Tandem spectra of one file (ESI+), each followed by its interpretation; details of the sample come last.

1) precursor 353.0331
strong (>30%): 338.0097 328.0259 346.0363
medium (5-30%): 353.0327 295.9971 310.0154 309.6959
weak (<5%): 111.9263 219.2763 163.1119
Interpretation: No confident match or formula. Retention 354 s.

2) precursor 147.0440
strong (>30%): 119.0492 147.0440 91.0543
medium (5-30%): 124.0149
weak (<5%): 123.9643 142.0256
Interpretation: Ion formula C9H7O2+; adduct and structure open. Retention 357 s.
Annotated peaks: 91.0543 C7H7+; 119.0492 C8H7O+; 147.0440 C9H7O2+ (precursor)

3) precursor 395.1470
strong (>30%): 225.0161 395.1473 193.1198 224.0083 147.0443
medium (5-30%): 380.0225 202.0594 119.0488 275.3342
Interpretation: Ion C21H24NaO6+, likely [M+Na]+ of C21H24O6; structure open. Class: Coumarins and derivatives. Retention 358 s.
Ranked candidates for C21H24O6 [M+Na]+: CC(=CCOc1c2occc2cc2ccc(=O)oc12)CCC(O)C(C)(C)O (0.45); 6',7'-Dihydroxybergamottin, CC(=CCOc1c2ccoc2cc2oc(=O)ccc12)CCC(O)C(C)(C)O (0.20); CC(=CCOc1c2occc2cc2ccc(=O)oc12)CC(O)CC(C)(C)O (0.03); other (0.32)
Annotated peaks: 119.0488 C8H7O+; 147.0443 C9H7O2+; 193.1198 C10H18NaO2+; 225.0161 C11H6NaO4+; 395.1473 C21H24NaO6+ (precursor)

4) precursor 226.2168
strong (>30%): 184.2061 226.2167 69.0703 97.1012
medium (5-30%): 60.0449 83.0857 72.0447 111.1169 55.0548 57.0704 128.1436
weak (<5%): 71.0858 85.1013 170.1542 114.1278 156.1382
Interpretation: Ion formula C14H28NO+; adduct and structure open. Retention 365 s.
Annotated peaks: 55.0548 C4H7+; 57.0704 C4H9+; 60.0449 C2H6NO+; 69.0703 C5H9+; 71.0858 C5H11+; 72.0447 C3H6NO+; 83.0857 C6H11+; 97.1012 C7H13+; 111.1169 C8H15+; 128.1436 C8H18N+; 184.2061 C12H26N+; 226.2167 C14H28NO+ (precursor)

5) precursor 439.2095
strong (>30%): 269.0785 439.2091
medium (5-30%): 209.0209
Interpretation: Ion formula C24H32NaO6+; adduct and structure open. Retention 365 s.
Annotated peaks: 209.0209 C11H6NaO3+; 269.0785 C14H14NaO4+; 439.2091 C24H32NaO6+ (precursor)

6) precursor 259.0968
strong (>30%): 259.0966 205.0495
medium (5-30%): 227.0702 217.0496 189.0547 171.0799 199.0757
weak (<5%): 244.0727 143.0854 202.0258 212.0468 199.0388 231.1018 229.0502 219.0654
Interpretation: Ion formula C15H15O4+; adduct and structure open. Class: Coumarins and derivatives. Retention 367 s.
Annotated peaks: 143.0854 C11H11+; 171.0799 C12H11O+; 189.0547 C11H9O3+; 199.0388 C12H7O3+; 199.0757 C13H11O2+; 205.0495 C11H9O4+; 217.0496 C12H9O4+; 227.0702 C14H11O3+; 229.0502 C13H9O4+; 231.1018 C14H15O3+; 259.0966 C15H15O4+ (precursor)

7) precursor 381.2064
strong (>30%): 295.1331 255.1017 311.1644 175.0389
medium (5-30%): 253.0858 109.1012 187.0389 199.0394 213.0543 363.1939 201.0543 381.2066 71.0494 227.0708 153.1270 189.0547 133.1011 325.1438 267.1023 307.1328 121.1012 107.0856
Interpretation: Ion formula C24H29O4+; adduct and structure open. Retention 367 s.
Annotated peaks: 71.0494 C4H7O+; 107.0856 C8H11+; 109.1012 C8H13+; 121.1012 C9H13+; 133.1011 C10H13+; 153.1270 C10H17O+; 175.0389 C10H7O3+; 187.0389 C11H7O3+; 189.0547 C11H9O3+; 199.0394 C12H7O3+; 201.0543 C12H9O3+; 213.0543 C13H9O3+; 227.0708 C14H11O3+; 253.0858 C16H13O3+; 255.1017 C16H15O3+; 267.1023 C17H15O3+; 295.1331 C19H19O3+; 307.1328 C20H19O3+; 311.1644 C20H23O3+; 325.1438 C20H21O4+; 381.2066 C24H29O4+ (precursor)

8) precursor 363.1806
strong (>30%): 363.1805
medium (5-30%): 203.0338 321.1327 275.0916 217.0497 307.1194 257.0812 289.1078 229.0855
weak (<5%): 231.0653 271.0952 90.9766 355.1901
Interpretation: Ion formula C20H27O6+; adduct and structure open. Retention 372 s.
Annotated peaks: 203.0338 C11H7O4+; 217.0497 C12H9O4+; 229.0855 C14H13O3+; 231.0653 C13H11O4+; 275.0916 C15H15O5+; 289.1078 C16H17O5+; 321.1327 C17H21O6+; 363.1805 C20H27O6+ (precursor)

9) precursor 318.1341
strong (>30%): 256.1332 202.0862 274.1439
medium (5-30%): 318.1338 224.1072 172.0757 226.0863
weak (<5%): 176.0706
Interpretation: Ion formula probably C17H20NO5+. Retention 375 s.
Annotated peaks: 172.0757 C11H10NO+; 202.0862 C12H12NO2+; 224.1072 C15H14NO+; 226.0863 C14H12NO2+; 256.1332 C16H18NO2+; 274.1439 C16H20NO3+; 318.1338 C17H20NO5+ (precursor)

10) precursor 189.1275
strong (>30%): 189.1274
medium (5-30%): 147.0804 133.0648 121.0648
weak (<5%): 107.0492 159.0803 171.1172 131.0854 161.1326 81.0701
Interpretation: Ion formula C13H17O+; adduct and structure open. Retention 376 s.
Annotated peaks: 107.0492 C7H7O+; 121.0648 C8H9O+; 131.0854 C10H11+; 133.0648 C9H9O+; 147.0804 C10H11O+; 159.0803 C11H11O+; 171.1172 C13H15+; 189.1274 C13H17O+ (precursor)

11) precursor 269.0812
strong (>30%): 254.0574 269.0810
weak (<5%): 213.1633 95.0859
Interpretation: Ion formula C16H13O4+; adduct and structure open. Retention 379 s.
Ranked candidates for C16H12O4 [M+H]+: 8-hydroxy-7-methoxyflavone, COc1ccc2c(=O)cc(-c3ccccc3)oc2c1O (0.09); Rubiadin 1-methyl ether, COc1c(C)c(O)cc2c1C(=O)c1ccccc1C2=O (0.05); Trigraecum, COc1cc2c(=O)cc(-c3ccccc3)oc2cc1O (0.03); other (0.83)
Annotated peaks: 254.0574 C15H10O4+•; 269.0810 C16H13O4+ (precursor)

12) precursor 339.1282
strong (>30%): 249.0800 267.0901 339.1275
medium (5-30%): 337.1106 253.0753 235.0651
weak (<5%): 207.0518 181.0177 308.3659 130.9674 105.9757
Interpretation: No annotation. Retention 379 s.

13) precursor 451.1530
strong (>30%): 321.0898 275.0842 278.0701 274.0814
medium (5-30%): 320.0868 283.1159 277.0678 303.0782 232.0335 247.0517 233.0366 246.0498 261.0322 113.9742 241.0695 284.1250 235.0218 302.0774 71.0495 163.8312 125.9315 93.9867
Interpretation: No annotation. Retention 382 s.

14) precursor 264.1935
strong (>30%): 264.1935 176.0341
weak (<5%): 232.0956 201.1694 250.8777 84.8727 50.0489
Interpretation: Unassigned. Retention 392 s.

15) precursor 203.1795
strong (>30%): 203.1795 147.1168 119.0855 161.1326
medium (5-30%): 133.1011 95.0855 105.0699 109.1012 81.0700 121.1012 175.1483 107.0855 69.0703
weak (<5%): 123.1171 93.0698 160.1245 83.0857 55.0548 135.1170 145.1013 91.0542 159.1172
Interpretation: Ion formula C15H23+; adduct and structure open. Retention 405 s.
Annotated peaks: 55.0548 C4H7+; 69.0703 C5H9+; 81.0700 C6H9+; 83.0857 C6H11+; 91.0542 C7H7+; 93.0698 C7H9+; 95.0855 C7H11+; 105.0699 C8H9+; 107.0855 C8H11+; 109.1012 C8H13+; 119.0855 C9H11+; 121.1012 C9H13+; 123.1171 C9H15+; 133.1011 C10H13+; 135.1170 C10H15+; 145.1013 C11H13+; 147.1168 C11H15+; 159.1172 C12H15+; 161.1326 C12H17+; 175.1483 C13H19+; 203.1795 C15H23+ (precursor)

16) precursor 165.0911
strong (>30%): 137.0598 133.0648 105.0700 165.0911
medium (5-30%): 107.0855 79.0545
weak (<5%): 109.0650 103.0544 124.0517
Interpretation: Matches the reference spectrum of Isoeugenol. Formula C10H12O2, ion [M+H]+, structure CC=Cc1ccc(O)c(OC)c1. Compound class: Benzenoids > Phenols. Retention 406 s.
Annotated peaks: 105.0700 C8H9+; 109.0650 C7H9O+; 133.0648 C9H9O+; 137.0598 C8H9O2+; 165.0911 C10H13O2+ (precursor)

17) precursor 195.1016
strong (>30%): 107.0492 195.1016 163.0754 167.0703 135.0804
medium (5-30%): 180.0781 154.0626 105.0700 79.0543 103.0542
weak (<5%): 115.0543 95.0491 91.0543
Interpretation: Ion formula C11H15O3+; adduct and structure open. Retention 407 s.
Annotated peaks: 79.0543 C6H7+; 103.0542 C8H7+; 105.0700 C8H9+; 107.0492 C7H7O+; 135.0804 C9H11O+; 163.0754 C10H11O2+; 167.0703 C9H11O3+; 180.0781 C10H12O3+•; 195.1016 C11H15O3+ (precursor)

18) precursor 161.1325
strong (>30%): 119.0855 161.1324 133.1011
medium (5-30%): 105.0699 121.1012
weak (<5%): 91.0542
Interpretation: Ion formula C12H17+; adduct and structure open. Retention 409 s.
Annotated peaks: 105.0699 C8H9+; 119.0855 C9H11+; 121.1012 C9H13+; 133.1011 C10H13+; 161.1324 C12H17+ (precursor)

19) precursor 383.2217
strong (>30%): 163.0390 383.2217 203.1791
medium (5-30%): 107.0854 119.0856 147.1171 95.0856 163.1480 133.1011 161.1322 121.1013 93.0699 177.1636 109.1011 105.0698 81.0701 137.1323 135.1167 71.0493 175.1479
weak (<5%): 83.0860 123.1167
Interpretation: 7-[(6-hydroxy-5,5,8a-trimethyl-2-methylidene-3,4,4a,6,7,8-hexahydro-1H-naphthalen-1-yl)methoxy]chromen-2-one, C24H30O4, [M+H]+, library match (level 2). SMILES C=C1CCC2C(C)(C)C(O)CCC2(C)C1COc1ccc2ccc(=O)oc2c1. Class: Phenylpropanoids and polyketides / Coumarins and derivatives. Retention 410 s.
Annotated peaks: 81.0701 C6H9+; 95.0856 C7H11+; 107.0854 C8H11+; 109.1011 C8H13+; 119.0856 C9H11+; 121.1013 C9H13+; 123.1167 C9H15+; 133.1011 C10H13+; 135.1167 C10H15+; 147.1171 C11H15+; 161.1322 C12H17+; 163.0390 C9H7O3+ (piece *Oc1ccc2ccc(=O)oc2c1); 203.1791 C15H23+; 383.2217 C24H31O4+ (precursor)

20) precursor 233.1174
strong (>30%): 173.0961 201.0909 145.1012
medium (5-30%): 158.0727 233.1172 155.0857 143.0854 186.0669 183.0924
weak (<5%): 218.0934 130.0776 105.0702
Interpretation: Ion formula C14H17O3+; adduct and structure open. Retention 413 s.
Ranked candidates for C14H16O3 [M+H]+: 1,3-dimethoxy-6,7-dimethylnaphthalen-2-ol, COc1cc2cc(C)c(C)cc2c(OC)c1O (0.08); 2-methoxy-3,6,7-trimethylnaphthalene-1,4-diol, COc1c(C)c(O)c2cc(C)c(C)cc2c1O (0.04); other (0.88)
Annotated peaks: 143.0854 C11H11+; 145.1012 C11H13+; 155.0857 C12H11+; 158.0727 C11H10O+•; 173.0961 C12H13O+; 201.0909 C13H13O2+; 233.1172 C14H17O3+ (precursor)

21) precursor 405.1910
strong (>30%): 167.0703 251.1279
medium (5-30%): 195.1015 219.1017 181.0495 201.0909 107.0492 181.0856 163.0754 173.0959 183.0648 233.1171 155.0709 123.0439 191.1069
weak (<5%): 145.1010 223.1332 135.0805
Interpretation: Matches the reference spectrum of Fragransin B2. Formula C22H28O7, ion [M+H]+, structure COc1cc(C2OC(c3cc(OC)c(O)c(OC)c3)C(C)C2C)cc(OC)c1O. Retention 416 s.
Annotated peaks: 107.0492 C7H7O+; 123.0439 C7H7O2+; 135.0805 C9H11O+; 145.1010 C11H13+; 155.0709 C8H11O3+ (piece *c1cc(OC)c(O)c(OC)c1); 163.0754 C10H11O2+; 167.0703 C9H11O3+; 173.0959 C12H13O+; 181.0495 C9H9O4+; 181.0856 C10H13O3+; 183.0648 C9H11O4+; 191.1069 C12H15O2+; 195.1015 C11H15O3+; 201.0909 C13H13O2+; 219.1017 C13H15O3+; 223.1332 C13H19O3+; 233.1171 C14H17O3+; 251.1279 C14H19O4+ (piece *C1OC(c2cc(OC)c(O)c(OC)c2)C(C)C1C)

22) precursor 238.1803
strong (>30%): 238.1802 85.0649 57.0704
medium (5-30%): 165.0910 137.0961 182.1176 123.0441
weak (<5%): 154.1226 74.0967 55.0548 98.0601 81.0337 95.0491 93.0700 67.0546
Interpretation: Ion formula C14H24NO2+; adduct and structure open. Retention 417 s.
Annotated peaks: 55.0548 C4H7+; 57.0704 C4H9+; 74.0967 C4H12N+; 81.0337 C5H5O+; 85.0649 C5H9O+; 98.0601 C5H8NO+; 123.0441 C7H7O2+; 137.0961 C9H13O+; 154.1226 C9H16NO+; 165.0910 C10H13O2+; 182.1176 C10H16NO2+; 238.1802 C14H24NO2+ (precursor)

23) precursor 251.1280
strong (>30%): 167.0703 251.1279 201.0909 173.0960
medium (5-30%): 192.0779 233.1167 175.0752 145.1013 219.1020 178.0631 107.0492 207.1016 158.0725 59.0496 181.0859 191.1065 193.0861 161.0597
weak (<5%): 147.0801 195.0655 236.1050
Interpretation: Ion formula C14H19O4+; adduct and structure open. May be an in-source fragment of scan 21. Retention 417 s.
Annotated peaks: 59.0496 C3H7O+; 107.0492 C7H7O+; 145.1013 C11H13+; 161.0597 C10H9O2+; 167.0703 C9H11O3+; 173.0960 C12H13O+; 175.0752 C11H11O2+; 181.0859 C10H13O3+; 191.1065 C12H15O2+; 192.0779 C11H12O3+•; 193.0861 C11H13O3+; 201.0909 C13H13O2+; 207.1016 C12H15O3+; 219.1020 C13H15O3+; 233.1167 C14H17O3+; 251.1279 C14H19O4+ (precursor)

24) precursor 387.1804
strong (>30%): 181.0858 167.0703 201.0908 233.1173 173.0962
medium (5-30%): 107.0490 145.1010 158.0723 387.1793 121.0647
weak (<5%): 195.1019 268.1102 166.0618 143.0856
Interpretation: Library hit: Fragransin B2; C22H28O7; [M+H-H2O]+; COc1cc(C2OC(c3cc(OC)c(O)c(OC)c3)C(C)C2C)cc(OC)c1O. Belongs to Furanoid lignans. Retention 417 s.
Annotated peaks: 107.0490 C7H7O+; 121.0647 C8H9O+; 145.1010 C11H13+; 158.0723 C11H10O+•; 167.0703 C9H11O3+; 173.0962 C12H13O+; 181.0858 C10H13O3+; 195.1019 C11H15O3+; 201.0908 C13H13O2+; 233.1173 C14H17O3+; 387.1793 C22H27O6+ (precursor)

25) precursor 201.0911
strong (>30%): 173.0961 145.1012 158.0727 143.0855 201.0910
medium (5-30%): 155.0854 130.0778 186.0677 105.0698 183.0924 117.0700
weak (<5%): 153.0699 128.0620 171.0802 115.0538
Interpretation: Ion formula C13H13O2+; adduct and structure open. Co-elutes with scan 21, which gives this ion as a fragment: possibly formed in the source. Retention 418 s.
Annotated peaks: 105.0698 C8H9+; 117.0700 C9H9+; 130.0778 C10H10+•; 143.0855 C11H11+; 145.1012 C11H13+; 153.0699 C12H9+; 155.0854 C12H11+; 158.0727 C11H10O+•; 173.0961 C12H13O+; 186.0677 C12H10O2+•; 201.0910 C13H13O2+ (precursor)

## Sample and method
Mass spectrometer: Q Exactive
Study design: A library of natural product samples arranged in multi-well plates was profiled by LC-MS/MS in positive mode on a Q Exactive for GNPS spectral library building. No treatment comparison is designed.
Preparation in this study: Natural product library plates analysed by LC-MS/MS, Q Exactive, positive ionisation mode.
Run details: method: Q Exactive, positive mode; material: natural product library plate
Study: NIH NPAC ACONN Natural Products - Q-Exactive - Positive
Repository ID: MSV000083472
